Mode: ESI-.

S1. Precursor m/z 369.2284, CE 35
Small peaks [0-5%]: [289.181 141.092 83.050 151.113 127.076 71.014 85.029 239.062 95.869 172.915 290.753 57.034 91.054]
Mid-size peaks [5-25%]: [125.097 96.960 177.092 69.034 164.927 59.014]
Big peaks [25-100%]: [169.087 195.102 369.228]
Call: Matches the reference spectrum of TXB2. Formula C20H34O6, ion [M-H]-, structure CCCCCC(O)C=CC1OC(O)CC(O)C1CC=CCCCC(=O)O. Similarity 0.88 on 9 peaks. Retention time: 9.3 min.
Fragment ions: m/z 59.014 C2H3O2- acetate or sugar cross-ring ion; m/z 69.034 C4H5O-; m/z 125.097 C8H13O- from *C=CC(O)CCCCC; m/z 141.092 C8H13O2-; m/z 151.113 C10H15O-; m/z 169.087 C9H13O3-; m/z 177.092 C11H13O2-; m/z 195.102 C11H15O3-; m/z 289.181 C18H25O3- (C2H8O3 lost); m/z 369.228 C20H33O6- precursor

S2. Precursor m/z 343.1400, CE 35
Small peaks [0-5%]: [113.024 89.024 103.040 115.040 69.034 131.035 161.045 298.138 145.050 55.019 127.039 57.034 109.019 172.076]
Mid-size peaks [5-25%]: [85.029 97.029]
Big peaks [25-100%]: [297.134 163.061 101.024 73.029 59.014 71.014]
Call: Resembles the [M+HCOO]- spectrum of 2-Phenylethyl D-rutinoside (CC1OC(OCC2OC(OCCc3ccccc3)C(O)C(O)C2O)C(O)C(O)C1O, m/z 475.1821); the precursor differs by -C5H8O4. Ion C16H23O8-, neutral C15H22O6. The scaffold is a hypothesis. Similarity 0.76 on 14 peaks. Retention time: 8.2 min.
Fragment ions: m/z 57.034 C3H5O-; m/z 59.014 C2H3O2-; m/z 69.034 C4H5O-; m/z 71.014 C3H3O2-; m/z 73.029 C3H5O2-; m/z 85.029 C4H5O2-; m/z 89.024 C3H5O3-; m/z 101.024 C4H5O3-; m/z 103.040 C4H7O3-; m/z 113.024 C5H5O3-; m/z 115.040 C5H7O3-; m/z 127.039 C6H7O3-; m/z 131.035 C5H7O4-; m/z 145.050 C6H9O4-; m/z 161.045 C6H9O5-; m/z 163.061 C6H11O5-; m/z 297.134 C15H21O6- (CH2O2 lost)

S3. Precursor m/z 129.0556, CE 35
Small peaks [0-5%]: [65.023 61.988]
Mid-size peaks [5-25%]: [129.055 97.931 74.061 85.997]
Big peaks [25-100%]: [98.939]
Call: No confident match or formula. Retention time: 8.1 min.

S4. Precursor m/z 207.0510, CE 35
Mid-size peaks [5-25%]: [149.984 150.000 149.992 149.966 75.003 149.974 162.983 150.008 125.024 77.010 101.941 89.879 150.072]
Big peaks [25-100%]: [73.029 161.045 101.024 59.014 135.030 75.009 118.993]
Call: Ion formula C7H11O7-; adduct and structure open. Retention time: 8.0 min.
Fragment ions: m/z 59.014 C2H3O2-; m/z 73.029 C3H5O2-; m/z 75.009 C2H3O3-; m/z 101.024 C4H5O3-; m/z 125.024 C6H5O3- (CH6O4 lost); m/z 135.030 C4H7O5- (C3H4O2 lost); m/z 161.045 C6H9O5- (CH2O2 lost)

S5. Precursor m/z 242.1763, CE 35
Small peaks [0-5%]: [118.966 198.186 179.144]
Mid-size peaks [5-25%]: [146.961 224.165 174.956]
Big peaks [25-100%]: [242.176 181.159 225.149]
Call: Ion formula C13H24NO3-; adduct and structure open. Class: Fatty Acyls. Retention time: 9.2 min.
Fragment ions: m/z 181.159 C12H21O- (CH3NO2 lost); m/z 198.186 C12H24NO- (CO2 lost); m/z 224.165 C13H22NO2- (H2O lost); m/z 225.149 C13H21O3- (NH3 lost); m/z 242.176 C13H24NO3- precursor

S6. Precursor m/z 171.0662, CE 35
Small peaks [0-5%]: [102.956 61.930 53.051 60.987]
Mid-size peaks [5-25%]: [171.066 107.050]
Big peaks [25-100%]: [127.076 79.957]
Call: Likely formula C8H12O4 ([M-H]-, ion C8H11O4-). Retention time: 8.0 min.
Fragment ions: m/z 107.050 C7H7O- (CH2O2 + H2O lost); m/z 127.076 C7H11O2- (CO2 lost); m/z 171.066 C8H11O4- precursor
Ranked candidates for C8H12O4 [M-H]-: 1,4-Cyclohexanedicarboxylic acid, O=C(O)C1CCC(C(=O)O)CC1 0.23; 1,2-Cyclohexanedicarboxylic acid, O=C(O)C1CCCCC1C(=O)O 0.07; 1,3-Cyclohexanedicarboxylic acid, O=C(O)C1CCCC(C(=O)O)C1 0.06; cyclohexane-1,1-dicarboxylic acid, O=C(O)C1(C(=O)O)CCCCC1 0.03; something else 0.61

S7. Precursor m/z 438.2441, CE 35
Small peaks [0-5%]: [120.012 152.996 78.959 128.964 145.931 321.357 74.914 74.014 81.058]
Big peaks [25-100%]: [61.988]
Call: Not annotated. Retention time: 9.6 min.

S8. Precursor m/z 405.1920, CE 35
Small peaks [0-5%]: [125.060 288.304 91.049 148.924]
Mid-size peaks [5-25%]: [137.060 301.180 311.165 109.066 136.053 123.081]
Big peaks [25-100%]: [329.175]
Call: Neutral formula C21H28O5 ([M+HCOO]-); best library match Cortisone, SMILES OCC(=O)C1(O)CCC2C3CCC4=CC(=O)CCC4(C)C3C(=O)CC21C. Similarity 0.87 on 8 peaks. Retention time: 8.8 min.
Fragment ions: m/z 109.066 C7H9O-; m/z 123.081 C8H11O-; m/z 125.060 C7H9O2-; m/z 137.060 C8H9O2-; m/z 301.180 C19H25O3- from *C1(O)CCC2C3CCC4=CC(=O)CCC4(C)C3C(=O)CC21C; m/z 311.165 C20H23O3- (C2H6O4 lost); m/z 329.175 C20H25O4- from *C(=O)C1(O)CCC2C3CCC4=CC(=O)CCC4(C)C3C(=O)CC21C

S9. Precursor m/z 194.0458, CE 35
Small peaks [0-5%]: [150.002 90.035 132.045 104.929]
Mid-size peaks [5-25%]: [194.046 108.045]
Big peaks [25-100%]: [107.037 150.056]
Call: C9H9NO4, seen as [M-H]-; assigned to N-Acetyl Mesalazine, CC(=O)Nc1ccc(O)c(C(=O)O)c1. Class: Benzene and substituted derivatives. Retention time: 7.7 min.
Fragment ions: m/z 107.037 C6H5NO-•; m/z 108.045 C6H6NO- (C3H2O3 lost); m/z 150.056 C8H8NO2- (CO2 lost); m/z 194.046 C9H8NO4- precursor
Ranked candidates for C9H9NO4 [M-H]-: N-Acetyl Mesalazine, CC(=O)Nc1ccc(O)c(C(=O)O)c1 0.96; something else 0.04

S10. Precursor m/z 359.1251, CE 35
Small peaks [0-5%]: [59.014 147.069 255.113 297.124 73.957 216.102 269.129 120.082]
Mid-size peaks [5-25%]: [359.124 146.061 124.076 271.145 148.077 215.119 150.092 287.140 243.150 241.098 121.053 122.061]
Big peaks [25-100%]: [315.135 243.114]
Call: Likely formula C18H20N2O6 ([M-H]-, ion C18H19N2O6-). Class: Tetrapyrroles and derivatives. Retention time: 8.5 min.
Fragment ions: m/z 59.014 C2H3O2-; m/z 122.061 C7H8NO-; m/z 124.076 C7H10NO-; m/z 146.061 C9H8NO-; m/z 148.077 C9H10NO-; m/z 150.092 C9H12NO-; m/z 215.119 C13H15N2O-; m/z 241.098 C14H13N2O2-; m/z 243.114 C14H15N2O2-; m/z 243.150 C15H19N2O-; m/z 255.113 C15H15N2O2-; m/z 271.145 C16H19N2O2- (C2O4 lost); m/z 287.140 C16H19N2O3- (C2O3 lost); m/z 315.135 C17H19N2O4- (CO2 lost); m/z 359.124 C18H19N2O6- precursor
Ranked candidates for C18H20N2O6 [M-H]-: CC1=C(CCC(=O)O)C(=Cc2[nH]c(C=O)c(C)c2CCC(=O)O)NC1=O (in silico) 0.12; something else 0.88

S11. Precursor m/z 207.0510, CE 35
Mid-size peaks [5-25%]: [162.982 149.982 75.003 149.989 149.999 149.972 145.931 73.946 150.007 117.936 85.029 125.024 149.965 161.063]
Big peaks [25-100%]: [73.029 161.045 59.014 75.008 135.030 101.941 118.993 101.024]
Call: Ion formula C7H11O7-; adduct and structure open. Retention time: 6.9 min.
Fragment ions: m/z 59.014 C2H3O2-; m/z 73.029 C3H5O2-; m/z 75.008 C2H3O3-; m/z 85.029 C4H5O2-; m/z 101.024 C4H5O3-; m/z 125.024 C6H5O3- (CH6O4 lost); m/z 135.030 C4H7O5- (C3H4O2 lost); m/z 161.045 C6H9O5- (CH2O2 lost)

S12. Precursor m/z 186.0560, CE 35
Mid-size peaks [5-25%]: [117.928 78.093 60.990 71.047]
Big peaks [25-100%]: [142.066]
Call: Likely formula C11H9NO2 ([M-H]-, ion C11H8NO2-). Retention time: 5.5 min.
Fragment ions: m/z 142.066 C10H8N- (CO2 lost)
Ranked candidates for C11H9NO2 [M-H]-: 3-amino-2-naphthoic acid, Nc1cc2ccccc2cc1C(=O)O 0.26; Indoleacrylic acid, O=C(O)C=Cc1c[nH]c2ccccc12 0.04; something else 0.70

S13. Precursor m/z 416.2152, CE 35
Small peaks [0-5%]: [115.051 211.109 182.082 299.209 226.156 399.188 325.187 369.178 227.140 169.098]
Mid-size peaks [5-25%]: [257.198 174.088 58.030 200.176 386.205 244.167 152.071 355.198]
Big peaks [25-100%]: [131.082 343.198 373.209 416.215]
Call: Likely formula C17H31N5O7 ([M-H]-, ion C17H30N5O7-). Class: Polypeptides. Retention time: 5.9 min.
Fragment ions: m/z 58.030 C2H4NO-; m/z 115.051 C4H7N2O2-; m/z 131.082 C5H11N2O2-; m/z 152.071 C8H10NO2-; m/z 174.088 C6H12N3O3-; m/z 200.176 C10H22N3O-; m/z 211.109 C10H15N2O3-; m/z 244.167 C11H22N3O3-; m/z 257.198 C12H25N4O2-; m/z 343.198 C15H27N4O5- (C2H3NO2 lost); m/z 355.198 C16H27N4O5- (CH3NO2 lost); m/z 373.209 C16H29N4O6- (HNCO lost); m/z 386.205 C16H28N5O6- (CH2O lost); m/z 416.215 C17H30N5O7- precursor

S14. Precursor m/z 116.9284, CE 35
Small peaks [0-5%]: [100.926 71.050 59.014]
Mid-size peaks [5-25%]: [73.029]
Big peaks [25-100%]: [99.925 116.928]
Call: No confident match or formula. Retention time: 8.1 min.

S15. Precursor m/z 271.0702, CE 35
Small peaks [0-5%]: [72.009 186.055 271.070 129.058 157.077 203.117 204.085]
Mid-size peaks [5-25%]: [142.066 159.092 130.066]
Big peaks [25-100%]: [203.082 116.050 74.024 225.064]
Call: Ion formula C12H12N2NaO4-; adduct and structure open. Class: Indoles and derivatives. This ion alone may not settle the call. Retention time: 5.4 min.
Fragment ions: m/z 74.024 C2H4NO2-; m/z 116.050 C8H6N-; m/z 130.066 C9H8N-; m/z 142.066 C10H8N-; m/z 159.092 C10H11N2-; m/z 203.082 C11H11N2O2- (CHNaO2 lost); m/z 225.064 C11H10N2NaO2- (CH2O2 lost); m/z 271.070 C12H12N2NaO4- precursor

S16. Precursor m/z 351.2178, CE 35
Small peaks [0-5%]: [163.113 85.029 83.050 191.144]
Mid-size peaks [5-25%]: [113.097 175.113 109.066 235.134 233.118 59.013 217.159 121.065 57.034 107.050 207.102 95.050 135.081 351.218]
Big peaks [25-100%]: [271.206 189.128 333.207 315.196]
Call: [M-H]- of Prostaglandin E2 (C20H32O5); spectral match. CCCCCC(O)C=CC1C(O)CC(=O)C1CC=CCCCC(=O)O Alternative with the same formula: prostaglandin h2 (CCCCCC(O)C=CC1C2CC(OO2)C1CC=CCCCC(=O)O). Retention time: 9.4 min.
Fragment ions: m/z 57.034 C3H5O-; m/z 59.013 C2H3O2-; m/z 95.050 C6H7O-; m/z 107.050 C7H7O-; m/z 109.066 C7H9O-; m/z 113.097 C7H13O-; m/z 121.065 C8H9O-; m/z 135.081 C9H11O-; m/z 163.113 C11H15O-; m/z 175.113 C12H15O-; m/z 189.128 C13H17O-; m/z 191.144 C13H19O-; m/z 207.102 C12H15O3-; m/z 217.159 C15H21O-; m/z 233.118 C14H17O3-; m/z 235.134 C14H19O3-; m/z 271.206 C19H27O- (CH4O4 lost); m/z 315.196 C20H27O3- (2 H2O lost); m/z 333.207 C20H29O4- (H2O lost); m/z 351.218 C20H31O5- precursor

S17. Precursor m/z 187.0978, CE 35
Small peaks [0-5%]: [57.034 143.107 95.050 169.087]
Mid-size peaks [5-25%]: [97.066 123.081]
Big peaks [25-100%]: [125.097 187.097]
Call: Neutral formula C9H16O4 ([M-H]-); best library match Azelaic acid, SMILES O=C(O)CCCCCCCC(=O)O. Shorthand FA 9:1;O2. A positional isomer or stereoisomer could give the same spectrum. (Lipids and lipid-like molecules > Fatty Acyls). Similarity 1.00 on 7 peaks. Retention time: 8.4 min.
Fragment ions: m/z 57.034 C3H5O-; m/z 95.050 C6H7O- (C3H8O3 lost); m/z 97.066 C6H9O- (C3H6O3 lost); m/z 123.081 C8H11O- (CH2O2 + H2O lost); m/z 125.097 C8H13O- (CH2O3 lost); m/z 143.107 C8H15O2- (CO2 lost); m/z 169.087 C9H13O3- (H2O lost); m/z 187.097 C9H15O4- precursor

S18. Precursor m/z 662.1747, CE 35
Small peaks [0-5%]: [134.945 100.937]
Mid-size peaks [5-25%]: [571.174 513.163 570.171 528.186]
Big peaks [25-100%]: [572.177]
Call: Unknown. Retention time: 9.4 min.

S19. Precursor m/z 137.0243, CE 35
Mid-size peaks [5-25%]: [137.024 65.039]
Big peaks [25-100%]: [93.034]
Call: Likely formula C7H6O3 ([M-H]-, ion C7H5O3-). Retention time: 8.4 min.
Fragment ions: m/z 65.039 C5H5- (C2O3 lost); m/z 93.034 C6H5O- (CO2 lost); m/z 137.024 C7H5O3- precursor
Ranked candidates for C7H6O3 [M-H]-: Salicylic acid, O=C(O)c1ccccc1O 0.39; 4-Hydroxybenzoic acid, O=C(O)c1ccc(O)cc1 0.13; 5-oxocyclohexa-1,3-diene-1-carboxylic acid, O=C1C=CC=C(C(=O)O)C1 0.04; something else 0.44

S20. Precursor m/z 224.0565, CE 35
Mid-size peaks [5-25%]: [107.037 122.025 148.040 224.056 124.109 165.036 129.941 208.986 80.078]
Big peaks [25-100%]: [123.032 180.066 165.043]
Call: No confident match or formula. Retention time: 6.8 min.

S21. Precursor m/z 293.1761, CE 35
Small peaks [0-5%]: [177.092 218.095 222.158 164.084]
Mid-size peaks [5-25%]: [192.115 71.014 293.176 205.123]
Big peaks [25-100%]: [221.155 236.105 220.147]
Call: Not annotated. Retention time: 9.6 min.

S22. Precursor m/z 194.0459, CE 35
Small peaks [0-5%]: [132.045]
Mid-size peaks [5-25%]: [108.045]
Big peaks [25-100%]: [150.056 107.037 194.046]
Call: C9H9NO4, seen as [M-H]-; assigned to N-Acetyl Mesalazine, CC(=O)Nc1ccc(O)c(C(=O)O)c1. Class: Benzene and substituted derivatives. Retention time: 6.8 min.
Fragment ions: m/z 107.037 C6H5NO-•; m/z 108.045 C6H6NO- (C3H2O3 lost); m/z 150.056 C8H8NO2- (CO2 lost); m/z 194.046 C9H8NO4- precursor
Ranked candidates for C9H9NO4 [M-H]-: N-Acetyl Mesalazine, CC(=O)Nc1ccc(O)c(C(=O)O)c1 0.96; something else 0.04

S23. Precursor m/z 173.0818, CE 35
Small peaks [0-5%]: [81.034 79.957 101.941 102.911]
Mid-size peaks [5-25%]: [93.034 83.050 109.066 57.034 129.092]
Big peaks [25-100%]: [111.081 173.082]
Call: [M-H]-, C8H14O4, O=C(O)CCCCCCC(=O)O, Suberic acid [level 2] Lipid shorthand: FA 8:1;O2. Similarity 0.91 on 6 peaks. Retention time: 7.8 min.
Fragment ions: m/z 57.034 C3H5O-; m/z 81.034 C5H5O- (C3H8O3 lost); m/z 83.050 C5H7O- (C3H6O3 lost); m/z 109.066 C7H9O- (CH2O2 + H2O lost); m/z 111.081 C7H11O- (CH2O3 lost); m/z 129.092 C7H13O2- (CO2 lost); m/z 173.082 C8H13O4- precursor

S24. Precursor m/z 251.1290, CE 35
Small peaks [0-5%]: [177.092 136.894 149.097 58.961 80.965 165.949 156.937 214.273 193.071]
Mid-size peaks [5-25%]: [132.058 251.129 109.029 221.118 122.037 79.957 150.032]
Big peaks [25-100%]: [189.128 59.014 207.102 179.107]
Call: Ion formula C14H19O4-; adduct and structure open. Retention time: 9.3 min.
Fragment ions: m/z 59.014 C2H3O2-; m/z 109.029 C6H5O2-; m/z 122.037 C7H6O2-•; m/z 132.058 C9H8O-•; m/z 179.107 C11H15O2- (C3H4O2 lost); m/z 189.128 C13H17O- (CH2O3 lost); m/z 207.102 C12H15O3- (C2H4O lost); m/z 221.118 C13H17O3- (CH2O lost); m/z 251.129 C14H19O4- precursor

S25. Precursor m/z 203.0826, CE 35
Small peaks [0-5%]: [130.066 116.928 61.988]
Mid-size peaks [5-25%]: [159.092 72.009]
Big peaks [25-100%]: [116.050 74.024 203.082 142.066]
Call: C11H12N2O2, seen as [M-H]-. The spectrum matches Tryptophan, NC(Cc1c[nH]c2ccccc12)C(=O)O (MSI level 2). Belongs to Indoles and derivatives. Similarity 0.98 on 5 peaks. Retention time: 5.3 min.
Fragment ions: m/z 72.009 C2H2NO2-; m/z 74.024 C2H4NO2- glycinate; m/z 116.050 C8H6N- from *c1c[nH]c2ccccc12; m/z 142.066 C10H8N- (CH3NO2 lost); m/z 159.092 C10H11N2- (CO2 lost); m/z 203.082 C11H11N2O2- precursor

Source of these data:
Species: Homo sapiens
Acquired on: Thermo Fusion Tribrid Orbitrap
Sample metadata: material: colon biopsy; clinical group: ulcerative colitis; treatment: before FMT-AID; factor: Pre-FMT; sample source: Biopsy
Study: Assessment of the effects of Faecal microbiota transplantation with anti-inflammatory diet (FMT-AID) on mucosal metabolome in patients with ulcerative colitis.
